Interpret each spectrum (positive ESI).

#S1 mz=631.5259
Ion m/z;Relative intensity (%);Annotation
324.254;100.0;C19H34NO3+
360.275;65.1;C19H38NO5+
307.227;64.8;C19H31O3+
306.243;59.1;C19H32NO2+
100.039;58.3;C4H6NO2+
342.264;58.3;C19H36NO4+
613.517;46.4;C35H69N2O6+ (loss of H2O)
126.055;40.6;C6H8NO2+
84.045;34.6;C4H6NO+
578.478;24.5;C35H64NO5+ (loss of 2 H2O + NH3)
631.527;20.8;C35H71N2O7+ (precursor)
596.488;20.7;C35H66NO6+ (loss of H2O + NH3)
86.060;18.3;C4H8NO+
96.044;16.8;C5H6NO+
272.258;14.2;C16H34NO2+
614.498;14.2;C35H68NO7+ (loss of NH3)
95.086;14.1;C7H11+
81.070;13.9;C6H9+
109.101;13.9;C8H13+
265.216;13.5;C17H29O2+
97.101;12.7;C7H13+
595.505;12.7;C35H67N2O5+ (loss of 2 H2O)
83.086;12.2;C6H11+
114.055;12.1;C5H8NO2+
289.216;11.5;C19H29O2+
560.466;10.5;C35H62NO4+ (loss of H9NO3)
82.029;10.3;C4H4NO+
112.040;9.9;C5H6NO2+
Result: Tentative composition C35H71N2O7+. (p = 0.63). Eluted at 8.8 min.

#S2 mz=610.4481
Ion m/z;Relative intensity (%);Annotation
592.437;100.0;C33H63NNaO4S+ (loss of H2O)
374.233;62.8;C17H37NNaO4S+
610.446;62.2;C33H65NNaO5S+ (precursor)
276.230;49.8;C16H31NNaO+
356.223;42.7;C17H35NNaO3S+
339.197;20.7;C17H32NaO3S+
104.962;15.7;H2NaO3S+
512.482;15.1;C33H63NNaO+ (loss of H2O4S)
145.988;7.0;C2H5NNaO3S+
95.086;5.5;C7H11+
259.240;4.2;
81.070;3.8;
275.236;3.3;
302.244;3.1;
91.904;2.8;
274.305;2.7;
109.101;2.5;
274.250;2.1;
83.086;1.9;
411.980;1.8;
85.988;1.8;
190.800;1.7;
82.027;1.6;
Result: Ion formula C33H65NNaO5S+; adduct and structure open. (p = 0.94). Eluted at 8.8 min.

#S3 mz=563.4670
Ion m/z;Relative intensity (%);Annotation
545.457;100.0;C35H61O4+ (loss of H2O)
95.086;95.5;C7H11+
81.070;86.7;C6H9+
311.258;80.1;C19H35O3+
309.243;64.1;C19H33O3+
563.469;61.2;C35H63O5+ (precursor)
109.101;59.9;C8H13+
83.086;48.3;C6H11+
97.101;43.1;C7H13+
121.101;41.6;
471.421;35.1;C32H55O2+ (loss of C3H8O3)
107.086;34.5;C8H11+
135.117;33.0;C10H15+
123.117;32.8;
93.070;26.3;C7H9+
133.101;23.1;C10H13+
119.086;22.1;C9H11+
79.055;21.8;C6H7+
137.133;20.0;C10H17+
489.429;18.8;C32H57O3+ (loss of C3H6O2)
147.117;15.8;C11H15+
161.132;15.6;C12H17+
235.206;15.3;C16H27O+
217.195;14.2;C16H25+
149.133;13.6;C11H17+
111.117;13.1;C8H15+
91.054;12.9;C7H7+
105.070;12.6;C8H9+
Result: Tentative composition C35H63O5+. (p = 0.79). Eluted at 8.8 min.

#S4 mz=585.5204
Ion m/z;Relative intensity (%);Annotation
278.248;100.0;C18H32NO+
296.259;55.2;C18H34NO2+
567.510;29.0;C34H67N2O4+ (loss of H2O)
550.484;27.7;C34H64NO4+ (loss of H2O + NH3)
112.076;20.2;C6H10NO+
110.060;20.1;C6H8NO+
568.493;19.8;C34H66NO5+ (loss of NH3)
84.045;12.6;C4H6NO+
114.055;12.0;C5H8NO2+
549.499;11.4;C34H65N2O3+ (loss of 2 H2O)
295.274;10.1;C18H35N2O+
98.060;8.6;C5H8NO+
279.231;6.0;C18H31O2+
93.070;5.6;C7H9+
261.221;5.6;C18H29O+
95.086;5.6;C7H11+
83.086;5.5;C6H11+
585.523;5.3;C34H69N2O5+ (precursor)
219.212;5.1;C16H27+
81.070;5.1;C6H9+
243.211;4.9;C18H27+
97.101;4.9;C7H13+
272.260;4.7;
121.101;4.5;
135.080;4.1;C9H11O+
113.071;4.0;C5H9N2O+
107.086;3.8;
102.055;3.8;
Result: Ion formula C34H69N2O5+; adduct and structure open. (p = 0.95). Eluted at 8.9 min.

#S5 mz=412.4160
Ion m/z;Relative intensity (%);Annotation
394.405;100.0;C26H52NO+ (loss of H2O)
97.101;46.4;C7H13+
377.380;45.8;C26H49O+ (loss of H2O + NH3)
83.086;40.6;C6H11+
95.086;24.8;C7H11+
81.070;23.4;C6H9+
359.367;19.2;C26H47+ (loss of 2 H2O + NH3)
111.117;18.8;C8H15+
109.101;17.2;C8H13+
135.117;16.1;C10H15+
114.092;15.1;C6H12NO+
121.101;14.1;
149.133;14.1;C11H17+
85.101;12.6;C6H13+
123.117;9.9;
100.076;9.7;C5H10NO+
128.107;9.3;C7H14NO+
111.080;8.8;C7H11O+
93.070;8.0;C7H9+
97.065;7.4;C6H9O+
125.096;7.1;C8H13O+
163.148;6.9;C12H19+
107.086;6.7;C8H11+
139.112;6.7;C9H15O+
170.154;6.0;C10H20NO+
240.233;6.0;C15H30NO+
142.123;5.9;C8H16NO+
125.133;5.1;C9H17+
Result: C26H54NO2+; most likely C26H53NO2 as [M+H]+. No structure assigned. (p = 0.93). Eluted at 8.9 min.

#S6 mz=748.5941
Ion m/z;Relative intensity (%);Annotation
568.531;100.0;C35H70NO4+
550.520;68.1;C35H68NO3+
586.541;57.3;C35H72NO5+
284.295;52.3;C18H38NO+
266.285;29.0;C18H36N+
95.086;23.2;C7H11+
81.070;16.9;C6H9+
109.101;15.0;C8H13+
532.511;13.5;
83.086;8.9;C6H11+
97.101;8.7;C7H13+
123.117;8.6;
266.248;8.3;C17H32NO+
284.260;8.0;
254.285;6.7;C17H36N+
302.307;6.1;C18H40NO2+
111.117;5.5;C8H15+
91.904;4.0;
137.132;3.5;
125.133;3.4;
302.273;2.9;
135.118;2.4;
733.764;2.3;
703.428;2.2;
278.334;2.2;
238.014;2.0;
371.783;2.0;
301.807;2.0;
Result: [M+H]+ of HexCer 35:0;O4, C41H81NO10. (p = 0.96). Eluted at 9.0 min.

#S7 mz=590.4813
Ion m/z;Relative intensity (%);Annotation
334.241;100.0;C17H36NO3S+
352.252;92.6;C17H38NO4S+
124.006;42.9;C2H6NO3S+
572.471;20.4;C33H66NO4S+ (loss of H2O)
348.257;18.5;C18H38NO3S+
366.268;16.7;C18H40NO4S+
95.086;14.8;C7H11+
81.070;11.2;C6H9+
109.101;11.1;C8H13+
252.269;8.2;C17H34N+
83.086;7.6;
590.484;7.2;C33H68NO5S+ (precursor)
123.117;5.5;
256.264;4.5;C16H34NO+
97.101;4.5;
105.996;4.2;
354.251;3.9;
336.241;2.3;
137.133;2.0;C10H17+
111.117;2.0;
335.246;1.9;
121.101;1.9;
85.101;1.9;
353.256;1.9;
135.117;1.8;
107.086;1.6;
312.262;1.6;
266.284;1.6;
Result: C33H67NO5S, [M+H]+: CCCCCCCCCCCCCCCC(O)C(CS(=O)(=O)O)NC(=O)CCCCCCCCCCCCCC or an isomer (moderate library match). Chain, branch and double-bond positions are not determined. Eluted at 9.0 min.

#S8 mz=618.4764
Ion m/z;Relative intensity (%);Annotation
278.285;100.0;C19H36N+
360.257;72.6;C19H38NO3S+
334.241;54.1;C17H36NO3S+
600.466;43.3;C34H66NO5S+ (loss of H2O)
352.252;36.6;C17H38NO4S+
124.006;31.0;C2H6NO3S+
95.086;27.3;C7H11+
81.070;20.9;C6H9+
150.022;18.4;C4H8NO3S+
109.101;16.9;C8H13+
97.101;12.8;C7H13+
264.270;7.8;C18H34N+
582.454;7.4;C34H64NO4S+ (loss of 2 H2O)
107.086;7.2;C8H11+
618.484;7.2;
350.237;7.0;C17H36NO4S+
252.270;6.9;C17H34N+
346.242;6.8;C18H36NO3S+
82.065;6.5;C5H8N+
83.086;6.1;C6H11+
111.117;5.8;C8H15+
79.055;5.7;C6H7+
121.102;5.3;
250.254;5.1;C17H32N+
135.117;4.9;C10H15+
93.070;4.8;C7H9+
284.259;4.6;C17H34NO2+
123.117;4.6;
Result: C34H68NO6S+; most likely C34H67NO6S as [M+H]+. No structure assigned. (p = 0.96). Eluted at 9.1 min.
Possible structures for C34H67NO6S [M+H]+ (probability): CC(C)CCCCCCCCCCCC=CC(O)C(CS(=O)(=O)O)NC(=O)C(O)CCCCCCCCCCC(C)C (in silico), p=13%; CCCCCCCCCCCCCCC=CC(O)C(CS(=O)(=O)O)NC(=O)C(O)CCCCCCCCCCCCC, p=6%; Flavocristamide A, CC(C)CCCCCCCCCC=CC(O)C(CS(=O)(=O)O)NC(=O)CC(O)CCCCCCCCCCCC(C)C, p=5%; none of these, p=76%

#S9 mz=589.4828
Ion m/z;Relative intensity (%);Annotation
589.483;100.0;C37H65O5+ (precursor)
81.070;65.8;C6H9+
311.258;64.3;C19H35O3+
95.086;60.7;C7H11+
571.473;47.2;C37H63O4+ (loss of H2O)
109.101;43.5;C8H13+
121.101;39.5;
135.117;37.5;C10H15+
335.259;35.4;C21H35O3+
261.221;32.1;C18H29O+
93.070;31.5;C7H9+
107.086;25.8;C8H11+
123.117;25.6;
83.086;22.0;C6H11+
97.101;19.5;C7H13+
149.133;19.4;C11H17+
119.086;18.3;C9H11+
133.101;16.3;C10H13+
79.055;16.0;C6H7+
161.133;15.3;C12H17+
145.102;14.8;C11H13+
159.117;14.3;C12H15+
105.070;14.2;C8H9+
173.133;13.8;C13H17+
131.086;13.7;C10H11+
163.148;13.1;C12H19+
147.117;13.1;C11H15+
497.436;13.0;C34H57O2+ (loss of C3H8O3)
Result: Ion formula C37H65O5+; adduct and structure open. (p = 0.95). Eluted at 9.1 min.

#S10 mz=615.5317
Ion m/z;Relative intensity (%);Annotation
84.045;100.0;C4H6NO+
312.253;45.4;C18H34NO3+
598.504;37.7;C35H68NO6+ (loss of NH3)
294.243;35.0;C18H32NO2+
580.494;31.9;C35H66NO5+ (loss of H2O + NH3)
330.264;30.7;C18H36NO4+
597.521;25.0;C35H69N2O5+ (loss of H2O)
286.274;20.0;C17H36NO2+
114.055;18.3;C5H8NO2+
98.060;17.2;C5H8NO+
615.533;13.4;C35H71N2O6+ (precursor)
102.055;12.6;C4H8NO2+
295.227;12.1;C18H31O3+
276.232;11.5;C18H30NO+
128.071;7.8;C6H10NO2+
234.222;7.7;C16H28N+
95.086;7.7;C7H11+
81.070;7.6;C6H9+
235.206;7.6;C16H27O+
562.483;7.4;C35H64NO4+ (loss of 2 H2O + NH3)
311.269;6.7;C18H35N2O2+
277.217;5.9;C18H29O2+
116.071;5.7;C5H10NO2+
97.101;5.5;C7H13+
109.101;5.3;C8H13+
101.071;4.6;C4H9N2O+
83.086;3.9;
326.270;3.8;
Result: Formula only (level 4): C35H70N2O6, [M+H]+. Eluted at 9.1 min.

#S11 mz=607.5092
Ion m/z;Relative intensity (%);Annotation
352.252;100.0;C17H38NO4S+
334.242;86.2;C17H36NO3S+
124.006;34.2;C2H6NO3S+
572.473;26.0;C33H66NO4S+ (loss of H2O + NH3)
366.267;19.5;C18H40NO4S+
348.258;19.2;C18H38NO3S+
590.486;12.0;
252.269;9.0;C17H34N+
95.086;8.9;C7H11+
109.101;8.8;C8H13+
81.070;6.9;C6H9+
123.117;5.1;
97.101;4.3;C7H13+
334.201;4.2;
83.086;3.6;
291.071;3.4;
254.764;3.3;
256.264;3.2;
85.101;3.1;
509.773;2.9;
122.990;2.6;
562.558;2.5;
161.134;2.4;
341.312;2.3;
105.036;2.1;
Result: C33H71N2O5S+; most likely C33H67NO5S as [M+NH4]+. No structure assigned. (p = 0.99). Eluted at 9.2 min.
Possible structures for C33H67NO5S [M+NH4]+ (probability): 2-(hexadecanoylamino)-3-hydroxyheptadecane-1-sulfonic acid, CCCCCCCCCCCCCCCC(=O)NC(CS(=O)(=O)O)C(O)CCCCCCCCCCCCCC, p=44%; CC(C)CCCCCCCCCCCCC(=O)NC(CS(=O)(=O)O)C(O)CCCCCCCCCCCC(C)C (in silico), p=4%; none of these, p=52%

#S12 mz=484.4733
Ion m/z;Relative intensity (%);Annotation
97.101;100.0;C7H13+
95.086;95.4;C7H11+
83.086;76.5;C6H11+
81.070;62.5;C6H9+
109.101;59.5;C8H13+
431.426;59.5;C30H55O+ (loss of 2 H2O + NH3)
111.117;50.7;C8H15+
123.117;30.4;
449.437;23.0;C30H57O2+ (loss of H2O + NH3)
413.415;20.2;C30H53+ (loss of H9NO3)
466.464;19.9;C30H60NO2+ (loss of H2O)
85.101;16.8;C6H13+
137.132;16.4;C10H17+
125.133;14.8;C9H17+
149.133;14.1;C11H17+
135.117;12.2;C10H15+
121.101;11.7;
448.450;10.3;
151.148;7.7;C11H19+
91.904;7.7;
107.086;7.5;C8H11+
191.179;6.7;C14H23+
93.070;6.4;C7H9+
125.097;5.9;C8H13O+
79.054;5.6;C6H7+
153.127;5.3;C10H17O+
139.149;5.0;C10H19+
165.164;4.9;C12H21+
Result: Ion formula C30H62NO3+; adduct and structure open. (p = 0.99). Eluted at 9.2 min.

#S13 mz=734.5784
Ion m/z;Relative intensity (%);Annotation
554.515;100.0;C34H68NO4+
282.279;72.3;C18H36NO+
264.269;36.3;C18H34N+
572.525;29.6;C34H70NO5+
300.290;21.3;C18H38NO2+
536.504;20.5;C34H66NO3+
265.253;10.2;C18H33O+
252.269;8.4;C17H34N+
272.259;6.0;C16H34NO2+
86.060;4.9;C4H8NO+
270.280;4.7;C17H36NO+
518.493;4.5;
95.085;3.6;
81.070;3.3;
314.269;3.1;
97.101;2.9;
83.086;2.8;
93.070;2.8;
121.101;2.4;
318.301;2.4;
90.055;2.3;
107.086;1.9;
254.285;1.9;
135.117;1.6;
109.101;1.5;
344.280;1.5;
506.497;1.3;
79.054;1.3;
Result: C40H80NO10+; most likely C40H79NO10 as [M+H]+. No structure assigned. (p = 0.99). Eluted at 9.2 min.

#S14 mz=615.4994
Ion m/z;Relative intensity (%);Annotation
615.499;100.0;C39H67O5+ (precursor)
95.086;40.8;C7H11+
81.070;39.1;C6H9+
109.101;29.1;C8H13+
337.274;26.7;C21H37O3+
121.101;24.8;
597.489;23.9;C39H65O4+ (loss of H2O)
93.070;21.8;C7H9+
107.086;20.8;C8H11+
133.101;19.9;C10H13+
135.117;19.8;C10H15+
335.259;19.0;C21H35O3+
261.222;16.7;C18H29O+
149.133;16.4;C11H17+
147.117;15.9;C11H15+
119.086;14.2;C9H11+
83.086;13.7;C6H11+
105.070;13.4;C8H9+
123.117;12.9;
159.117;12.7;C12H15+
161.133;12.0;C12H17+
79.055;11.7;C6H7+
131.086;11.6;C10H11+
173.133;11.6;C13H17+
145.101;11.3;C11H13+
97.101;9.6;C7H13+
91.054;9.6;C7H7+
175.148;9.1;C13H19+
Result: Ion formula C39H67O5+; adduct and structure open. (p = 0.99). Eluted at 9.3 min.

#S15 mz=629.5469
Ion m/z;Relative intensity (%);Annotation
84.045;100.0;C4H6NO+
312.254;51.6;C18H34NO3+
294.243;43.0;C18H32NO2+
612.521;42.5;C36H70NO6+ (loss of NH3)
594.510;41.5;C36H68NO5+ (loss of H2O + NH3)
330.264;37.9;C18H36NO4+
611.537;28.9;C36H71N2O5+ (loss of H2O)
300.290;24.3;C18H38NO2+
629.547;23.4;C36H73N2O6+ (precursor)
114.055;19.6;C5H8NO2+
295.227;16.2;C18H31O3+
98.060;15.5;C5H8NO+
102.055;11.8;C4H8NO2+
276.233;11.2;C18H30NO+
311.270;9.6;C18H35N2O2+
235.206;9.3;C16H27O+
128.071;9.0;C6H10NO2+
234.222;7.9;C16H28N+
95.086;6.8;C7H11+
576.499;6.7;C36H66NO4+ (loss of 2 H2O + NH3)
116.071;6.7;C5H10NO2+
277.217;6.0;C18H29O2+
293.259;5.3;C18H33N2O+
97.101;5.2;C7H13+
81.070;4.6;C6H9+
83.086;4.3;C6H11+
109.101;4.1;C8H13+
593.527;3.9;
Result: C36H73N2O6+; most likely C36H72N2O6 as [M+H]+. No structure assigned. (p = 0.76). Eluted at 9.4 min.

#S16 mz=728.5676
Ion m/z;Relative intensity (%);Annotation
290.285;100.0;C20H36N+
530.494;28.1;C35H64NO2+
276.269;24.9;C19H34N+
273.258;18.6;C20H33+
258.244;15.3;C15H32NO2+
548.504;14.9;C35H66NO3+
354.301;9.4;C21H40NO3+
96.081;8.1;C6H10N+
308.294;7.6;C20H38NO+
133.101;7.5;C10H13+
95.086;7.4;C7H11+
710.554;7.1;
83.086;6.5;C6H11+
105.070;5.9;C8H9+
119.085;5.8;C9H11+
135.117;5.7;C10H15+
532.509;5.6;C35H66NO2+
81.070;5.3;C6H9+
108.081;5.3;C7H10N+
79.054;4.7;C6H7+
121.102;4.6;
147.117;4.5;C11H15+
534.487;4.5;C34H64NO3+
107.086;4.3;C8H11+
516.479;4.3;C34H62NO2+
97.102;4.3;C7H13+
93.070;4.3;C7H9+
109.102;3.9;
Result: C41H78NO9+; most likely C41H77NO9 as [M+H]+. No structure assigned. Class: Sphingolipids. (p = 0.95). Eluted at 9.4 min.

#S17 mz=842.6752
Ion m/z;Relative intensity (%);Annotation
662.609;100.0;C42H80NO4+
282.280;63.8;C18H36NO+
264.269;33.7;C18H34N+
300.290;22.7;C18H38NO2+
680.619;20.3;C42H82NO5+
644.597;14.9;C42H78NO3+
95.086;9.7;C7H11+
265.253;9.2;C18H33O+
252.270;7.7;C17H34N+
81.070;6.9;C6H9+
86.060;6.0;C4H8NO+
109.101;5.0;C8H13+
79.054;4.1;C6H7+
270.281;3.8;
93.070;3.4;
135.117;3.4;
83.086;3.4;
123.118;3.3;
626.589;3.2;
91.906;3.1;
121.101;3.0;
521.932;2.8;
90.056;2.7;
459.525;2.6;
Result: C48H92NO10+; most likely C48H91NO10 as [M+H]+. No structure assigned. (p = 0.97). Eluted at 9.5 min.

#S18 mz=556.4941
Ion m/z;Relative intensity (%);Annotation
282.243;100.0;C17H32NO2+
538.484;75.4;C33H64NO4+ (loss of H2O)
520.473;56.5;C33H62NO3+ (loss of 2 H2O)
338.306;35.6;C21H40NO2+
310.275;31.5;C19H36NO2+
250.217;28.5;C16H28NO+
268.228;27.3;C16H30NO2+
506.458;20.8;C32H60NO3+ (loss of CH6O2)
146.081;18.9;C6H12NO3+
264.233;17.8;C17H30NO+
524.470;17.2;C32H62NO4+ (loss of CH4O)
110.060;16.1;C6H8NO+
300.254;15.9;C17H34NO3+
112.076;15.8;C6H10NO+
98.060;15.0;C5H8NO+
116.071;14.6;C5H10NO2+
84.045;13.0;C4H6NO+
306.279;12.4;
124.076;11.7;C7H10NO+
324.291;11.6;C20H38NO2+
114.055;10.5;C5H8NO2+
556.495;9.9;C33H66NO5+ (precursor)
95.086;9.7;C7H11+
296.259;9.2;C18H34NO2+
278.250;8.1;
93.070;8.1;C7H9+
81.070;7.5;C6H9+
83.086;7.2;C6H11+
Result: C33H66NO5+; most likely C33H65NO5 as [M+H]+. No structure assigned. (p = 0.99). Eluted at 9.5 min.

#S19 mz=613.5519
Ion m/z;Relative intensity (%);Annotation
278.249;100.0;C18H32NO+
296.259;58.9;C18H34NO2+
596.526;31.9;C36H70NO5+ (loss of NH3)
595.542;31.5;C36H71N2O4+ (loss of H2O)
578.515;27.4;C36H68NO4+ (loss of H2O + NH3)
112.076;15.9;C6H10NO+
110.060;13.8;C6H8NO+
577.532;13.4;C36H69N2O3+ (loss of 2 H2O)
114.055;10.4;C5H8NO2+
295.275;10.1;C18H35N2O+
613.555;8.9;C36H73N2O5+ (precursor)
84.045;7.9;C4H6NO+
93.070;7.0;C7H9+
98.060;6.8;C5H8NO+
261.223;5.4;C18H29O+
279.232;4.9;C18H31O2+
83.086;4.8;C6H11+
107.086;4.7;C8H11+
95.086;4.5;C7H11+
560.504;4.4;C36H66NO3+ (loss of 2 H2O + NH3)
113.071;4.3;C5H9N2O+
243.212;4.2;C18H27+
102.055;4.1;C4H8NO2+
300.290;3.8;
109.102;3.5;
97.101;3.5;
395.330;3.5;
81.070;3.1;
Result: C36H73N2O5+; most likely C36H72N2O5 as [M+H]+. No structure assigned. (p = 0.84). Eluted at 9.5 min.

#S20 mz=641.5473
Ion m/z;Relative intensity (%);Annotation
84.045;100.0;C4H6NO+
312.255;43.8;C18H34NO3+
294.243;35.5;C18H32NO2+
624.521;32.8;C37H70NO6+ (loss of NH3)
330.264;30.2;C18H36NO4+
606.512;28.4;C37H68NO5+ (loss of H2O + NH3)
623.536;21.1;C37H71N2O5+ (loss of H2O)
114.055;17.6;C5H8NO2+
98.060;15.4;C5H8NO+
95.086;14.4;C7H11+
295.228;14.4;C18H31O3+
81.070;11.2;C6H9+
641.550;10.8;C37H73N2O6+ (precursor)
109.101;10.6;C8H13+
102.055;9.8;C4H8NO2+
276.232;9.5;C18H30NO+
235.207;8.8;
312.290;7.8;C19H38NO2+
97.101;7.8;C7H13+
128.071;7.6;C6H10NO2+
83.086;7.0;C6H11+
311.269;6.9;C18H35N2O2+
234.222;6.2;C16H28N+
116.071;5.7;C5H10NO2+
293.259;5.5;C18H33N2O+
277.217;5.4;C18H29O2+
588.500;4.6;C37H66NO4+ (loss of 2 H2O + NH3)
111.117;4.3;C8H15+
Result: Ion formula C37H73N2O6+; adduct and structure open. (p = 0.99). Eluted at 9.5 min.

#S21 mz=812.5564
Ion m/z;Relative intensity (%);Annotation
313.274;100.0;C19H37O3+
109.029;45.4;C6H5O2+
191.001;43.6;C6H7O5S+
239.237;38.1;C16H31O+
95.086;28.4;C7H11+
209.012;21.8;C6H9O6S+
81.070;15.5;C6H9+
85.101;14.1;C6H13+
109.101;12.4;C8H13+
97.101;10.4;C7H13+
83.086;10.4;C6H11+
135.012;9.9;C4H7O3S+
127.039;8.2;C6H7O3+
81.034;8.1;C5H5O+
331.284;7.1;C19H39O4+
123.117;6.4;
632.637;5.9;
99.044;5.6;C5H7O2+
308.680;5.6;
519.230;4.7;
160.105;4.2;
Result: C41H82NO12S+; most likely C41H78O12S as [M+NH4]+. No structure assigned. Class: Glycerolipids. (p = 0.99). Eluted at 9.6 min.

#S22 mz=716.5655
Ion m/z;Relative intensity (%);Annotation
278.285;100.0;C19H36N+
264.270;29.2;C18H34N+
518.493;29.1;C34H64NO2+
266.285;19.8;C18H36N+
156.033;15.5;
536.504;14.9;C34H66NO3+
296.295;8.2;C19H38NO+
506.492;7.2;
698.563;6.3;
520.507;6.3;C34H66NO2+
252.269;6.1;C17H34N+
121.102;6.0;
126.055;5.7;C6H8NO2+
648.461;5.7;
81.070;5.6;C6H9+
144.066;5.3;C6H10NO3+
135.117;5.0;C10H15+
109.101;4.8;C8H13+
420.278;4.8;
97.101;4.3;C7H13+
95.086;4.2;C7H11+
79.055;4.1;C6H7+
83.086;4.1;C6H11+
91.904;3.4;
438.289;2.9;
138.022;2.8;
84.045;2.8;
227.130;2.5;
Result: C40H78NO9+; most likely C40H77NO9 as [M+H]+. No structure assigned. (p = 0.99). Eluted at 9.6 min.

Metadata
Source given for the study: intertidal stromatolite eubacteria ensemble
Acquired on: Q Exactive
Preparation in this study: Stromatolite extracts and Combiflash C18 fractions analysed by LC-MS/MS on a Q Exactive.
Setting: intertidal pool
Dataset: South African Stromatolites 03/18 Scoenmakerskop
